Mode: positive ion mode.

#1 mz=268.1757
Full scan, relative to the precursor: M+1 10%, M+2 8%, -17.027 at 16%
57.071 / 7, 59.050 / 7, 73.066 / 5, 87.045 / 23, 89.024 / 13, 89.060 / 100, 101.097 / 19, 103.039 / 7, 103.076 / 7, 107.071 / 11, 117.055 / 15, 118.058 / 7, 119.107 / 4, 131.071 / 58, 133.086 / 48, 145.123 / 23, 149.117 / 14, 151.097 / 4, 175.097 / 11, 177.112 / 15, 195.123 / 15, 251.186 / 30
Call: The ion is C11H26NO6+. Estimated probability 0.97. It comes off at 0.9 min. CE 27.5.
Fragment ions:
m/z 57.071 C4H9+
m/z 59.050 C3H7O+
m/z 73.066 C4H9O+
m/z 87.045 C4H7O2+
m/z 89.024 C3H5O3+
m/z 89.060 C4H9O2+
m/z 101.097 C6H13O+
m/z 103.039 C4H7O3+
m/z 103.076 C5H11O2+
m/z 107.071 C4H11O3+
m/z 117.055 C5H9O3+
m/z 119.107 C6H15O2+
m/z 131.071 C6H11O3+
m/z 133.086 C6H13O3+
m/z 145.123 C8H17O2+
m/z 149.117 C7H17O3+
m/z 151.097 C6H15O4+
m/z 175.097 C8H15O4+
m/z 177.112 C8H17O4+
m/z 195.123 C8H19O5+

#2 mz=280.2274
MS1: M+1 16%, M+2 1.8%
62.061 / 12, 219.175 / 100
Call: C17H30NO2+; most likely C17H29NO2 as [M+H]+. No structure assigned. Class: Benzene and substituted derivatives. Estimated probability 0.99. It comes off at 0.9 min. CE 27.5.
Ranked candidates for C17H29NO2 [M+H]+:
0.18 2,6-ditert-butyl-4-[(2-hydroxyethylamino)methyl]phenol, CC(C)(C)c1cc(CNCCO)cc(C(C)(C)C)c1O
0.82 other
Fragment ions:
m/z 62.061 C2H8NO+
m/z 219.175 C15H23O+

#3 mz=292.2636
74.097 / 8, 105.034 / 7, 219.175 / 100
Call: The ion is C19H34NO+. Class: Benzene and substituted derivatives. Estimated probability 1.00. It comes off at 0.9 min. CE 27.5.
Fragment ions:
m/z 74.097 C4H12N+
m/z 105.034 C7H5O+
m/z 219.175 C15H23O+

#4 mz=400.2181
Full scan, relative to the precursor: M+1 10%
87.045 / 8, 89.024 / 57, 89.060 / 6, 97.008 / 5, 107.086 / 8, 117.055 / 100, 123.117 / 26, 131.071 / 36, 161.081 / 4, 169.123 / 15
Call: C16H34NO10+; most likely C16H30O10 as [M+NH4]+. No structure assigned. Class: Carboxylic acids and derivatives. Estimated probability 0.97. It comes off at 0.9 min. CE 27.5.
Ranked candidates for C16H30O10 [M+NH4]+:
0.09 CCOC(=O)OCCOCCOCCOCCOCCOC(=O)OCC (in silico)
0.08 COC(=O)COCCOCCOCCOCCOCCOCC(=O)OC
0.83 other
Fragment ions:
m/z 87.045 C4H7O2+
m/z 89.024 C3H5O3+
m/z 89.060 C4H9O2+
m/z 107.086 C8H11+
m/z 117.055 C5H9O3+
m/z 123.117 C9H15+
m/z 131.071 C6H11O3+
m/z 161.081 C7H13O4+
m/z 169.123 C10H17O2+

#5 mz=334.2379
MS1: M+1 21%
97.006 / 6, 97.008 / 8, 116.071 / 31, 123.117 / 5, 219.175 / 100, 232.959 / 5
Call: The ion is C20H32NO3+. Estimated probability 0.99. It comes off at 1.0 min. CE 27.5.
Fragment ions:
m/z 116.071 C5H10NO2+
m/z 123.117 C9H15+
m/z 219.175 C15H23O+

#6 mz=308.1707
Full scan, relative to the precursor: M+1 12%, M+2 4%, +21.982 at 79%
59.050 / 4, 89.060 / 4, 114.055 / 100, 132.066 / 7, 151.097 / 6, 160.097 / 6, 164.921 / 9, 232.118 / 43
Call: The ion is C13H26NO7+. Estimated probability 0.96. It comes off at 1.0 min. CE 27.5.
Fragment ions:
m/z 59.050 C3H7O+
m/z 89.060 C4H9O2+
m/z 114.055 C5H8NO2+
m/z 132.066 C5H10NO3+
m/z 151.097 C6H15O4+
m/z 160.097 C7H14NO3+
m/z 232.118 C10H18NO5+

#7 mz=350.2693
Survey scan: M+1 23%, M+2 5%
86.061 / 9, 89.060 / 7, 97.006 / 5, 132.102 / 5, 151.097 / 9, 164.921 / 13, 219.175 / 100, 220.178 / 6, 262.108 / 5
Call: The ion is C21H36NO3+. Estimated probability 0.94. It comes off at 1.0 min. CE 27.5.
Fragment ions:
m/z 86.061 C4H8NO+
m/z 132.102 C6H14NO2+
m/z 219.175 C15H23O+

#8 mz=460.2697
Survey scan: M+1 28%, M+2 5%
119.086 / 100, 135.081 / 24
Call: Level 4: C26H38NO6+. It comes off at 1.0 min. CE 27.5.
Fragment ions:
m/z 119.086 C9H11+
m/z 135.081 C9H11O+

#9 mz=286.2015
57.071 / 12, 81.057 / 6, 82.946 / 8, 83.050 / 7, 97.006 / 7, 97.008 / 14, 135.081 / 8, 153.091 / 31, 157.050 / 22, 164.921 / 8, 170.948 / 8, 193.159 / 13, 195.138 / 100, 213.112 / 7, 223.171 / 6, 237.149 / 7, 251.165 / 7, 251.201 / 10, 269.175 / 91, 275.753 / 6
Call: C15H28NO4+; most likely C15H24O4 as [M+NH4]+. No structure assigned. Estimated probability 0.95. It comes off at 1.2 min. CE 27.5.
Fragment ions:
m/z 57.071 C4H9+
m/z 83.050 C5H7O+
m/z 135.081 C9H11O+
m/z 153.091 C9H13O2+
m/z 157.050 C7H9O4+
m/z 193.159 C13H21O+
m/z 195.138 C12H19O2+
m/z 213.112 C11H17O4+
m/z 223.171 C14H23O2+
m/z 237.149 C14H21O3+
m/z 251.165 C15H23O3+
m/z 269.175 C15H25O4+

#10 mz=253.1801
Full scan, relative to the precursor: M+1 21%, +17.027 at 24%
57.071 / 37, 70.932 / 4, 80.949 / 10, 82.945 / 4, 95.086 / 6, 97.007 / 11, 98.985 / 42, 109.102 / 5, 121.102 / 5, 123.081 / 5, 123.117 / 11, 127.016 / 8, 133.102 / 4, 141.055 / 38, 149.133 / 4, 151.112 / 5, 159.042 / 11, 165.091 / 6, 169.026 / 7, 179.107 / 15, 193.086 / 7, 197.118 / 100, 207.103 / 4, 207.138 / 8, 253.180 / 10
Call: C15H25O3+; most likely C15H24O3 as [M+H]+. No structure assigned. Estimated probability 0.94. It comes off at 1.4 min. CE 27.5.
Fragment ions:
m/z 57.071 C4H9+
m/z 95.086 C7H11+
m/z 109.102 C8H13+
m/z 121.102 C9H13+
m/z 123.081 C8H11O+
m/z 123.117 C9H15+
m/z 133.102 C10H13+
m/z 141.055 C7H9O3+
m/z 149.133 C11H17+
m/z 151.112 C10H15O+
m/z 165.091 C10H13O2+
m/z 179.107 C11H15O2+
m/z 197.118 C11H17O3+
m/z 207.138 C13H19O2+
m/z 253.180 precursor

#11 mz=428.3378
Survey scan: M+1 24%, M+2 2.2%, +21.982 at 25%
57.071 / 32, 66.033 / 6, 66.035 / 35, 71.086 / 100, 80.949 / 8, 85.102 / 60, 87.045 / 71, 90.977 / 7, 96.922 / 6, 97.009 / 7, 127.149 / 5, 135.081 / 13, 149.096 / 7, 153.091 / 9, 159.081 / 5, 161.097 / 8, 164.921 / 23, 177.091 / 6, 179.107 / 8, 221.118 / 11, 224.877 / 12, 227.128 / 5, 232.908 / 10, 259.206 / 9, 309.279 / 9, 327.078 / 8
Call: The ion is C24H46NO5+. Estimated probability 0.92. It comes off at 3.7 min. CE 27.5.
Fragment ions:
m/z 57.071 C4H9+
m/z 71.086 C5H11+
m/z 85.102 C6H13+
m/z 87.045 C4H7O2+
m/z 127.149 C9H19+
m/z 135.081 C9H11O+
m/z 149.096 C10H13O+
m/z 153.091 C9H13O2+
m/z 159.081 C11H11O+
m/z 161.097 C11H13O+
m/z 177.091 C11H13O2+
m/z 179.107 C11H15O2+
m/z 221.118 C13H17O3+
m/z 227.128 C12H19O4+
m/z 309.279 C20H37O2+

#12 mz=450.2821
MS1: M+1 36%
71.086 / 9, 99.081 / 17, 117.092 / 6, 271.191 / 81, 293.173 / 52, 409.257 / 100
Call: The ion is C23H41NNaO6+. Another ion of the same compound would help confirm this. Estimated probability 0.91. It comes off at 4.0 min. CE 27.5.
Fragment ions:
m/z 71.086 C5H11+
m/z 99.081 C6H11O+
m/z 117.092 C6H13O2+
m/z 271.191 C15H27O4+
m/z 293.173 C15H26NaO4+
m/z 409.257 C21H38NaO6+

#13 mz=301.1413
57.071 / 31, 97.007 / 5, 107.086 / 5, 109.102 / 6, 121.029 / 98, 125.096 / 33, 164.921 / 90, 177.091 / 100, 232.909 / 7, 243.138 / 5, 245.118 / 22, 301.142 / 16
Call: C16H22NaO4+; most likely C16H22O4 as [M+Na]+. No structure assigned. Class: Benzene and substituted derivatives. Another ion of the same compound would help confirm this. Estimated probability 0.90. It comes off at 4.1 min. CE 27.5.
Fragment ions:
m/z 57.071 C4H9+
m/z 107.086 C8H11+
m/z 109.102 C8H13+
m/z 121.029 C7H5O2+
m/z 125.096 C8H13O+
m/z 177.091 C11H13O2+
m/z 243.138 C16H19O2+
m/z 245.118 C15H17O3+
m/z 301.142 precursor

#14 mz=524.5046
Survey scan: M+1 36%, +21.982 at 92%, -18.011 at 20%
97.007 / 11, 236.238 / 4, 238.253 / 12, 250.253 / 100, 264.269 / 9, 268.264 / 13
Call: C33H66NO3+; most likely C33H65NO3 as [M+H]+. No structure assigned. Class: Sphingolipids. Estimated probability 0.96. It comes off at 10.5 min. CE 27.5.
Fragment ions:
m/z 236.238 C16H30N+
m/z 238.253 C16H32N+
m/z 250.253 C17H32N+
m/z 264.269 C18H34N+
m/z 268.264 C17H34NO+

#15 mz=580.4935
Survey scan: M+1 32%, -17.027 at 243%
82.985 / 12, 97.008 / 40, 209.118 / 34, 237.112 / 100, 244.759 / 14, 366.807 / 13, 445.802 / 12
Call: The ion is C35H66NO5+. Another ion of the same compound would help confirm this. Estimated probability 0.96. It comes off at 10.8 min. CE 27.5.
Fragment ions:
m/z 209.118 C12H17O3+
m/z 237.112 C13H17O4+

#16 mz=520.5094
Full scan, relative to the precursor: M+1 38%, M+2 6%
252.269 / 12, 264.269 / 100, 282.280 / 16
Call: Level 3: Cer 18:1;O2/16:0 | C34H67NO3 | [M+H-H2O]+. Double-bond positions are not determined. It comes off at 11.3 min. CE 27.5.
Fragment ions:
m/z 252.269 C17H34N+
m/z 264.269 C18H34N+
m/z 282.280 C18H36NO+

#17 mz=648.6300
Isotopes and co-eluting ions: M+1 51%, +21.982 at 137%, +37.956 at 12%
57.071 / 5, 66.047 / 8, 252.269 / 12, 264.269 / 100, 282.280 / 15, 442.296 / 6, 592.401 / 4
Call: Fragments are those of a ceramide. Mass fits Cer 18:1;O2/24:1, C42H81NO3, as [M+H]+. It comes off at 15.2 min. CE 27.5.
Fragment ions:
m/z 57.071 C4H9+
m/z 252.269 C17H34N+
m/z 264.269 C18H34N+
m/z 282.280 C18H36NO+

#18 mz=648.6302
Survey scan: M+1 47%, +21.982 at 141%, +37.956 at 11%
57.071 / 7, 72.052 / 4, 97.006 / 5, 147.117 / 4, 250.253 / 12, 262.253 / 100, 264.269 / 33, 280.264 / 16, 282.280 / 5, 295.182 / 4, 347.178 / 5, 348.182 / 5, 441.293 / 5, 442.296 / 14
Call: Cer 42:2;O2, C42H81NO3, [M+H]+; ceramide by its class-specific fragments. Only the total of carbons and double bonds is known. It comes off at 15.7 min. CE 27.5.
Fragment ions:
m/z 57.071 C4H9+
m/z 147.117 C11H15+
m/z 250.253 C17H32N+
m/z 262.253 C18H32N+
m/z 264.269 C18H34N+
m/z 280.264 C18H34NO+
m/z 282.280 C18H36NO+

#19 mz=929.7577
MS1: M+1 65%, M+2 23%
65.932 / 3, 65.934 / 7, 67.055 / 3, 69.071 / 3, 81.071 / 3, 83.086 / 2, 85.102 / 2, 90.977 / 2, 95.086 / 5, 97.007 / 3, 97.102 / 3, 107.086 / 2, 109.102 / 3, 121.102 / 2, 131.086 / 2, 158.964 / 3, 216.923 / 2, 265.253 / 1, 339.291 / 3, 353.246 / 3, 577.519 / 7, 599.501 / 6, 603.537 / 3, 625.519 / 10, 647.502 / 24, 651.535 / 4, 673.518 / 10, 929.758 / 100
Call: Ion formula probably C59H102NaO6+. It comes off at 20.3 min. CE 27.5.
Fragment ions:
m/z 67.055 C5H7+
m/z 69.071 C5H9+
m/z 81.071 C6H9+
m/z 83.086 C6H11+
m/z 85.102 C6H13+
m/z 95.086 C7H11+
m/z 97.102 C7H13+
m/z 107.086 C8H11+
m/z 109.102 C8H13+
m/z 121.102 C9H13+
m/z 131.086 C10H11+
m/z 265.253 C18H33O+
m/z 339.291 C21H39O3+
m/z 353.246 C22H34NaO2+
m/z 599.501 C37H68NaO4+
m/z 603.537 C39H71O4+
m/z 647.502 C41H68NaO4+
m/z 673.518 C43H70NaO4+
m/z 929.758 precursor

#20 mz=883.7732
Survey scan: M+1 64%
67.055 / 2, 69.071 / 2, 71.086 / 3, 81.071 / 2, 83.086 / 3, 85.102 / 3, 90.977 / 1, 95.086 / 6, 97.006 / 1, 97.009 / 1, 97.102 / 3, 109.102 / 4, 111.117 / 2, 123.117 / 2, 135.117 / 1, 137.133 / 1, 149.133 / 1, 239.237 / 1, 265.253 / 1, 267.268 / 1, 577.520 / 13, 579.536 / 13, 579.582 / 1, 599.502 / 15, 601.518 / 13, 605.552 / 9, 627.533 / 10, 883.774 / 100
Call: C55H104NaO6+; most likely C55H104O6 as [M+Na]+. No structure assigned. Class: Glycerolipids. Estimated probability 0.91. It comes off at 22.8 min. CE 27.5.
Fragment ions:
m/z 67.055 C5H7+
m/z 69.071 C5H9+
m/z 71.086 C5H11+
m/z 81.071 C6H9+
m/z 83.086 C6H11+
m/z 85.102 C6H13+
m/z 95.086 C7H11+
m/z 97.102 C7H13+
m/z 109.102 C8H13+
m/z 111.117 C8H15+
m/z 123.117 C9H15+
m/z 135.117 C10H15+
m/z 137.133 C10H17+
m/z 149.133 C11H17+
m/z 239.237 C16H31O+
m/z 265.253 C18H33O+
m/z 267.268 C18H35O+
m/z 577.520 C37H69O4+
m/z 579.536 C37H71O4+
m/z 599.502 C37H68NaO4+
m/z 601.518 C37H70NaO4+
m/z 605.552 C39H73O4+
m/z 627.533 C39H72NaO4+
m/z 883.774 precursor

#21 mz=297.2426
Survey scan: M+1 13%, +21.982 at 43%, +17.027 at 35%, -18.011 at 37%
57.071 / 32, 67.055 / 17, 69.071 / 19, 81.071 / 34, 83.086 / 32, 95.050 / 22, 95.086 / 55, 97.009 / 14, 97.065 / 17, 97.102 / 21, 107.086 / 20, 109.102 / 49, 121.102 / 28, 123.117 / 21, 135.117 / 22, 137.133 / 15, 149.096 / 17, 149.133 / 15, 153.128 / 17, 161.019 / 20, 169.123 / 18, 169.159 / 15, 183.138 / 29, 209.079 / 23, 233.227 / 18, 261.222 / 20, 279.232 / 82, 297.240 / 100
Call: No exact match. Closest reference: FA 16:1 ([M+H]+ 255.2319), shifted by +42.0106 (+C2H2O). Ion C18H33O3+, neutral C18H32O3. The scaffold is a hypothesis. It comes off at 29.7 min. CE 27.5.
Fragment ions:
m/z 57.071 C4H9+
m/z 67.055 C5H7+
m/z 69.071 C5H9+
m/z 81.071 C6H9+
m/z 83.086 C6H11+
m/z 95.086 C7H11+
m/z 97.065 C6H9O+
m/z 97.102 C7H13+
m/z 107.086 C8H11+
m/z 109.102 C8H13+
m/z 121.102 C9H13+
m/z 123.117 C9H15+
m/z 135.117 C10H15+
m/z 137.133 C10H17+
m/z 149.096 C10H13O+
m/z 149.133 C11H17+
m/z 153.128 C10H17O+
m/z 169.123 C10H17O2+
m/z 183.138 C11H19O2+
m/z 261.222 C18H29O+
m/z 279.232 C18H31O2+
m/z 297.240 precursor

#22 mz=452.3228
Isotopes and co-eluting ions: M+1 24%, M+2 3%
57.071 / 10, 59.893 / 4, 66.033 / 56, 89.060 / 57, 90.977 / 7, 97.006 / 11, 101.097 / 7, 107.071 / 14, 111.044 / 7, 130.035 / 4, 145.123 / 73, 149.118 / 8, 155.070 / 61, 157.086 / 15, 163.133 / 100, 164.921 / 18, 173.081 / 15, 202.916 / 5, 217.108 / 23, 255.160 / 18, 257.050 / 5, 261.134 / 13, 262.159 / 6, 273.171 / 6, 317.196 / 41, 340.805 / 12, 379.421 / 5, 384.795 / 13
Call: The ion is C22H46NO8+. Estimated probability 0.98. It comes off at 34.3 min. CE 27.5.
Fragment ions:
m/z 57.071 C4H9+
m/z 89.060 C4H9O2+
m/z 101.097 C6H13O+
m/z 107.071 C4H11O3+
m/z 111.044 C6H7O2+
m/z 145.123 C8H17O2+
m/z 149.118 C7H17O3+
m/z 155.070 C8H11O3+
m/z 157.086 C8H13O3+
m/z 163.133 C8H19O3+
m/z 173.081 C8H13O4+
m/z 217.108 C10H17O5+

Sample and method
Source: Homo sapiens
Instrument: Thermo Q Exactive Orbitrap
Study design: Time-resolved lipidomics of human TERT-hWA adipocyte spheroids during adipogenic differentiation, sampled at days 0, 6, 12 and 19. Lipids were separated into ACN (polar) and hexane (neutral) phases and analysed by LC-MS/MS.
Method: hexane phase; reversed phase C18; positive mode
Treatment: adipogenic differentiation cocktail
Material: Adipocyte spheroids
Extract: hexane phase
Time: day 0
Strain: TERT-hWA
Project: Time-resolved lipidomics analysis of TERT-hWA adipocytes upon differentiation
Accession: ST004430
